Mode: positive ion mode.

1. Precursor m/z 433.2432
98.104	31
125.092	70
171.103	58
173.099	30
189.109	289
227.127	833	C12H19O4+
228.132	164
245.139	652	C12H21O5+
246.146	58
257.092	26
263.094	27
295.193	42
343.133	35
357.175	28
367.144	57
397.222	245	C21H33O7+
398.229	77
415.233	999	C21H35O8+
416.235	101
417.241	50
431.220	27
431.266	33
Best ion formula, uncertain: C21H37O9+. It comes off at 260 s.

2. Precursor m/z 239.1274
105.033	153	C7H5O+
163.075	999	C10H11O2+
164.080	105
239.128	48	C13H19O4+ (precursor)
Ion C13H19O4+, likely [M+H]+ of C13H18O4; structure open. Class: Benzene and substituted derivatives. Confidence 0.99. It comes off at 243 s.
Possible structures for C13H18O4 [M+H]+ (probability): 1-(2-hydroxypropoxy)propan-2-yl benzoate, CC(O)COCC(C)OC(=O)c1ccccc1, p=0.30; 3-(3-hydroxypropoxy)propyl benzoate, O=C(OCCCOCCCO)c1ccccc1, p=0.12; 2-(2-hydroxypropoxy)propyl benzoate, CC(O)COC(C)COC(=O)c1ccccc1, p=0.06; 1-(1-hydroxypropan-2-yloxy)propan-2-yl benzoate, CC(CO)OCC(C)OC(=O)c1ccccc1, p=0.06; 2-(1-hydroxypropan-2-yloxy)propyl benzoate, CC(CO)OC(C)COC(=O)c1ccccc1, p=0.03; other, p=0.43

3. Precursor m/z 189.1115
83.081	8
97.101	51	C7H13+
101.100	10
107.080	15
118.043	12
125.096	117	C8H13O+
126.101	9
135.085	8
143.109	10
153.092	17	C9H13O2+
171.101	248	C9H15O3+
175.044	7
189.111	999	C9H17O4+ (precursor)
C9H16O4, seen as [M+H]+. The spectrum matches Azelaic acid, O=C(O)CCCCCCCC(=O)O (MSI level 2). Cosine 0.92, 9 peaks. It comes off at 185 s.

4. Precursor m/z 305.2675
85.102	195	C6H13+
89.059	350
90.061	46
97.102	137	C7H13+
99.118	125	C7H15+
108.071	36
111.115	57
114.135	35
125.094	38
125.131	126	C9H17+
127.147	106	C9H19+
133.086	308
141.163	35
151.095	999	C6H15O4+
152.100	49
169.050	34
179.071	70
193.088	83
243.231	59	C15H31O2+
267.243	65
303.288	44
305.267	795	C17H37O4+ (precursor)
Ion C17H37O4+, likely [M+H]+ of C17H36O4; structure open. Class: Organooxygen compounds. Confidence 0.93. It comes off at 321 s.
Possible structures for C17H36O4 [M+H]+ (probability): 2-[2-(2-undecoxyethoxy)ethoxy]ethanol, CCCCCCCCCCCOCCOCCOCCO, p=0.56; other, p=0.44

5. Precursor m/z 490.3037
133.087	86
177.112	49	C8H17O4+
195.120	25
239.147	109
240.155	32
243.232	30
393.320	999	C21H45O6+
394.321	197
410.346	627
411.352	154
412.351	33
Ion C21H48NO9S+, likely [M+NH4]+ of C21H44O9S; structure open. Confidence 0.94. It comes off at 333 s.
Possible structures for C21H44O9S [M+NH4]+ (probability): CCCCCCCCCCCOCCOCCOCCOCCOCCOS(=O)(=O)O (in silico), p=0.17; other, p=0.83

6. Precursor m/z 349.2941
89.060	178
97.100	15
99.117	18
107.071	38	C4H11O3+
133.086	199
134.088	17
151.097	49	C6H15O4+
152.097	11
177.115	83
181.089	11
195.123	489	C8H19O5+
196.129	32
223.153	10
243.234	53
244.239	18
248.140	10
287.248	16
305.267	24	C17H37O4+
312.206	11
349.296	999	C19H41O5+ (precursor)
Ion C19H41O5+, likely [M+H]+ of C19H40O5; structure open. Confidence 0.95. It comes off at 331 s.
Possible structures for C19H40O5 [M+H]+ (probability): 2-[2-[2-(2-undecoxyethoxy)ethoxy]ethoxy]ethanol, CCCCCCCCCCCOCCOCCOCCOCCO, p=0.07; 2-[2-[2-(2-undecan-2-yloxyethoxy)ethoxy]ethoxy]ethanol, CCCCCCCCCC(C)OCCOCCOCCOCCO, p=0.06; other, p=0.87

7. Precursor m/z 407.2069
327.250	999	C17H36NaO4+
328.253	188
407.206	157	C17H36NaO7S+ (precursor)
Ion C17H36NaO7S+, likely [M+Na]+ of C17H36O7S; structure open. Confidence 0.94. It comes off at 324 s.
Possible structures for C17H36O7S [M+Na]+ (probability): 2-[2-(2-undecoxyethoxy)ethoxy]ethyl hydrogen sulfate, CCCCCCCCCCCOCCOCCOCCOS(=O)(=O)O, p=0.46; other, p=0.54

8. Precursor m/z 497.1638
123.041	55
125.065	37
145.053	36
151.039	999	C8H7O3+
151.105	39
152.043	86
169.048	562	C8H9O4+
185.081	471	C9H13O4+
186.083	62
219.064	35
227.089	68
235.056	37
255.162	40
275.093	74	C15H15O5+
289.137	74
295.082	313	C14H15O7+
298.156	43
313.090	555	C14H17O8+
314.097	76
443.280	36
481.273	41
495.254	80
Ion C23H29O12+, likely [M+H]+ of C23H28O12; structure open. Confidence 0.96. It comes off at 200 s.
Possible structures for C23H28O12 [M+H]+ (probability): COc1cc(C(=O)OCC2OC(Oc3cc(OC)c(OC)c(OC)c3)C(O)C(O)C2O)ccc1O, p=0.44; other, p=0.56

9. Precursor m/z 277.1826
81.071	93	C6H9+
83.086	641	C6H11+
84.087	81
85.101	302	C6H13+
97.100	970	C7H13+
99.115	155
111.116	999	C8H15+
112.120	173
113.130	146
125.132	558	C9H17+
126.140	66
139.147	359	C10H19+
140.153	92
151.042	114	C5H11O3S+
153.168	73
165.061	294
179.074	351	C7H15O3S+
193.087	189
195.211	64	C14H27+
207.104	280	C9H19O3S+
211.103	72
221.118	183
Composition C14H29O3S+; not identified further. Confidence 0.97. It comes off at 276 s.

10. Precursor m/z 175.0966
111.075	65
112.081	75
128.102	78
157.085	451	C8H13O3+
175.096	999	C8H15O4+ (precursor)
Ion C8H15O4+, likely [M+H]+ of C8H14O4; structure open. Confidence 0.91. It comes off at 159 s.
Possible structures for C8H14O4 [M+H]+ (probability): 7-Methoxy-7-oxoheptanoic acid, COC(=O)CCCCCC(=O)O, p=0.07; Glyceryl methylmethacrylate, CC=C(C)C(=O)OCC(O)CO, p=0.04; other, p=0.89

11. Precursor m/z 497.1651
103.038	69	C4H7O3+
145.048	61
151.038	999	C8H7O3+
152.046	163
169.046	386
170.048	85
185.078	539
186.081	62
233.079	43	C13H13O4+
253.072	47	C12H13O6+
275.090	83	C15H15O5+
289.133	69
295.081	312	C14H15O7+
297.148	48	C19H21O3+
299.125	39
303.167	40
313.090	777	C14H17O8+
314.082	74
479.244	39
480.280	37
495.239	39
495.274	37
Ion C23H29O12+, likely [M+H]+ of C23H28O12; structure open. Confidence 0.95. It comes off at 199 s.
Possible structures for C23H28O12 [M+H]+ (probability): COc1cc(C(=O)OCC2OC(Oc3cc(OC)c(OC)c(OC)c3)C(O)C(O)C2O)ccc1O, p=0.44; other, p=0.56

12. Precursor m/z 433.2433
124.077	21
125.096	65	C8H13O+
165.058	26
171.103	90	C9H15O3+
179.109	21
189.113	135	C9H17O4+
190.114	28
208.072	29
217.153	23
225.073	21
226.082	62
227.128	768	C12H19O4+
228.133	102
245.140	999	C12H21O5+
246.142	121
377.217	23
397.223	280	C21H33O7+
398.222	52
415.235	570	C21H35O8+
415.292	21
416.232	115
417.265	27
Best ion formula, uncertain: C21H37O9+. It comes off at 256 s.

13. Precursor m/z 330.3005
98.985	77
101.063	122
111.084	85
113.094	110
115.074	89
151.145	85
187.098	86
211.195	78
233.131	86
239.240	86
245.224	95	C18H29+
263.254	77
264.272	235
270.188	71
276.264	100
292.268	131
294.276	999	C19H36NO+
295.259	198
311.216	134
312.290	385	C19H38NO2+
314.293	83
328.251	211
Composition C19H40NO3+; not identified further. Confidence 0.96. It comes off at 320 s.
Possible structures for C19H39NO3 [M+H]+ (probability): Penaresidin A, CCC(C)C(O)CCCCCCCCCCC1NC(CO)C1O, p=0.06; Penaresidin B, CC(C)CC(O)CCCCCCCCCCC1NC(CO)C1O, p=0.04; other, p=0.90

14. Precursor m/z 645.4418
85.101	173	C6H13+
97.100	349
99.119	170
111.115	310
113.132	273	C8H17+
125.133	123	C9H17+
127.148	161	C9H19+
179.074	340	C7H15O3S+
180.073	94
193.087	477	C11H13O3+
207.104	242	C9H19O3S+
208.107	90
221.118	402	C13H17O3+
235.138	384	C11H23O3S+
236.136	82
249.150	674
257.147	82
305.214	999	C16H33O3S+
306.217	237
321.129	206
322.132	84
323.218	164
Composition C32H69O8S2+; not identified further. Confidence 0.95. It comes off at 313 s.

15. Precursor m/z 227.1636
93.070	70	C7H9+
99.045	142	C5H7O2+
99.082	127
100.047	68
109.100	267	C8H13+
123.080	95	C8H11O+
127.077	170
127.111	904	C8H15O+
133.100	114	C10H13+
139.111	77	C9H15O+
141.095	66
151.110	178	C10H15O+
152.118	128
153.096	77
163.105	81
167.144	191	C11H19O+
173.133	159	C13H17+
191.143	169	C13H19O+
192.148	108
209.153	751	C13H21O2+
210.157	218
227.162	999	C13H23O3+ (precursor)
Composition C13H23O3+; not identified further. Confidence 1.00. It comes off at 176 s.

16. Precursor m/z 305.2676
89.059	178
97.100	174	C7H13+
99.117	45	C7H15+
111.117	113	C8H15+
112.124	28
117.086	40
125.133	53	C9H17+
133.085	295
151.095	999	C6H15O4+
152.098	96
153.168	30
155.180	92	C11H23+
165.059	35
179.071	160
193.089	73
199.204	35
207.104	36
221.120	35
237.135	28
243.201	37
243.222	42
305.268	654	C17H37O4+ (precursor)
Ion C17H37O4+, likely [M+H]+ of C17H36O4; structure open. Confidence 0.94. It comes off at 319 s.
Possible structures for C17H36O4 [M+H]+ (probability): 2-[2-(2-undecoxyethoxy)ethoxy]ethanol, CCCCCCCCCCCOCCOCCOCCO, p=0.57; other, p=0.43

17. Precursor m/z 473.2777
89.060	29
133.085	60	C6H13O3+
177.113	41	C8H17O4+
239.149	137	C10H23O6+
243.231	35
393.320	999	C21H45O6+
394.323	246
395.327	38
Ion C21H45O9S+, likely [M+H]+ of C21H44O9S; structure open. Confidence 0.91. It comes off at 332 s.
Possible structures for C21H44O9S [M+H]+ (probability): CCCCCCCCCCCOCCOCCOCCOCCOCCOS(=O)(=O)O (in silico), p=0.20; other, p=0.80

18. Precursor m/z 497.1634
96.054	33
145.051	33
151.038	999	C8H7O3+
152.042	58
165.141	30
169.049	294	C8H9O4+
170.054	72
185.080	617	C9H13O4+
186.083	31
193.099	43
210.101	33
251.101	36
275.087	45
279.136	35
289.140	58
295.080	279	C14H15O7+
296.089	60
297.143	37
313.093	382	C14H17O8+
314.103	31
459.144	39
495.301	32
Ion C23H29O12+, likely [M+H]+ of C23H28O12; structure open. Confidence 0.97. It comes off at 198 s.
Possible structures for C23H28O12 [M+H]+ (probability): COc1cc(C(=O)OCC2OC(Oc3cc(OC)c(OC)c(OC)c3)C(O)C(O)C2O)ccc1O, p=0.44; other, p=0.56

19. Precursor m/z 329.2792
144.121	112
201.164	76	C15H21+
240.230	999	C15H30NO+
327.152	53
329.280	607	C18H37N2O3+ (precursor)
Composition C18H37N2O3+; not identified further. Confidence 0.93. It comes off at 281 s.

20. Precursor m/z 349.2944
85.100	22
89.058	189
107.069	40	C4H11O3+
113.133	18
133.086	205
151.094	24
177.114	133
178.121	13
195.123	548	C8H19O5+
196.124	74
199.206	31	C13H27O+
243.230	77	C15H31O2+
244.238	12
287.255	31
305.259	20
349.294	999	C19H41O5+ (precursor)
Ion C19H41O5+, likely [M+H]+ of C19H40O5; structure open. Confidence 0.95. It comes off at 329 s.
Possible structures for C19H40O5 [M+H]+ (probability): 2-[2-[2-(2-undecoxyethoxy)ethoxy]ethoxy]ethanol, CCCCCCCCCCCOCCOCCOCCOCCO, p=0.07; 2-[2-[2-(2-undecan-2-yloxyethoxy)ethoxy]ethoxy]ethanol, CCCCCCCCCC(C)OCCOCCOCCOCCO, p=0.06; other, p=0.87

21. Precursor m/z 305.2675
85.096	60
86.105	60
89.059	289
97.100	250	C7H13+
99.117	136	C7H15+
107.065	58
111.116	75	C8H15+
125.093	51
125.130	51
133.086	259
151.097	999	C6H15O4+
155.184	56
161.093	50
179.079	119
193.089	114
199.208	156
221.122	58
245.148	68
245.183	46
259.206	44
287.206	44
305.266	755	C17H37O4+ (precursor)
Ion C17H37O4+, likely [M+H]+ of C17H36O4; structure open. Confidence 0.95. It comes off at 324 s.
Possible structures for C17H36O4 [M+H]+ (probability): 2-[2-(2-undecoxyethoxy)ethoxy]ethanol, CCCCCCCCCCCOCCOCCOCCO, p=0.29; 2-[2-[2-(3-methyldecoxy)ethoxy]ethoxy]ethanol, CCCCCCCC(C)CCOCCOCCOCCO, p=0.07; 2-[2-[2-(2-methyldecoxy)ethoxy]ethoxy]ethanol, CCCCCCCCC(C)COCCOCCOCCO, p=0.04; other, p=0.60

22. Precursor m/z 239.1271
101.058	24
105.034	253	C7H5O+
106.036	24
117.095	51
159.021	27
163.075	999	C10H11O2+
164.074	134
164.111	22
165.076	44
221.116	21
Ion C13H19O4+, likely [M+H]+ of C13H18O4; structure open. Confidence 1.00. It comes off at 241 s.
Possible structures for C13H18O4 [M+H]+ (probability): 1-(2-hydroxypropoxy)propan-2-yl benzoate, CC(O)COCC(C)OC(=O)c1ccccc1, p=0.30; 3-(3-hydroxypropoxy)propyl benzoate, O=C(OCCCOCCCO)c1ccccc1, p=0.12; 2-(2-hydroxypropoxy)propyl benzoate, CC(O)COC(C)COC(=O)c1ccccc1, p=0.06; 1-(1-hydroxypropan-2-yloxy)propan-2-yl benzoate, CC(CO)OCC(C)OC(=O)c1ccccc1, p=0.06; 2-(1-hydroxypropan-2-yloxy)propyl benzoate, CC(CO)OC(C)COC(=O)c1ccccc1, p=0.03; other, p=0.43

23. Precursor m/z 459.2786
87.046	32
89.059	191	C4H9O2+
107.070	34	C4H11O3+
131.068	46
133.086	360	C6H13O3+
175.096	29	C8H15O4+
177.111	444	C8H17O4+
178.115	70
219.125	29
221.135	164
222.141	26
237.137	33
239.153	23
240.147	24
265.166	69	C12H25O6+
283.182	49
284.175	26
309.186	24
327.206	24
371.226	105	C16H35O9+
415.250	67	C18H39O10+
459.279	999	C20H43O11+ (precursor)
Level 3: C20H42O11 | [M+H]+ | decaethylene glycol or isomer | OCCOCCOCCOCCOCCOCCOCCOCCOCCOCCO. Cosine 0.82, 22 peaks. It comes off at 160 s.

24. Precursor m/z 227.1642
85.063	38
93.070	42	C7H9+
107.084	67	C8H11+
108.087	38
109.100	332	C8H13+
111.085	46
119.087	38
123.082	132	C8H11O+
127.113	655	C8H15O+
149.129	104
151.108	218
161.132	38
167.074	47
167.140	56
169.118	124
170.020	38
173.130	92
191.143	202	C13H19O+
192.148	50
209.155	999	C13H21O2+
210.146	56
227.165	761	C13H23O3+ (precursor)
Ion C13H23O3+, likely [M+H]+ of C13H22O3; structure open. Confidence 0.94. It comes off at 177 s.

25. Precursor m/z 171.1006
96.972	45
97.024	59
97.102	639	C7H13+
98.104	68
101.101	73
107.086	110	C8H11+
117.069	63	C9H9+
125.095	999	C8H13O+
126.089	40
135.075	38
137.092	39
143.108	113	C8H15O2+
150.014	38
153.055	54
153.091	110	C9H13O2+
155.108	214
155.999	66
171.101	87	C9H15O3+ (precursor)
Composition C9H15O3+; not identified further. Confidence 0.98. It comes off at 186 s.
Possible structures for C9H14O3 [M+H]+ (probability): 3-butyl-3-methyloxolane-2,5-dione, CCCCC1(C)CC(=O)OC1=O, p=0.05; 3,3,4,4-tetramethyloxane-2,6-dione, CC1(C)CC(=O)OC(=O)C1(C)C, p=0.05; 3-methyl-3-propyloxane-2,6-dione, CCCC1(C)CCC(=O)OC1=O, p=0.03; other, p=0.87

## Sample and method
Organism or sample type: Homo sapiens
Mass spectrometer: maXis
Preparation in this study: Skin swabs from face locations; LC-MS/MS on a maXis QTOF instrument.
Time: day 1, 24 hours after first use
Treatment: Colgate facial cleanser
Material: facial skin swab
Project: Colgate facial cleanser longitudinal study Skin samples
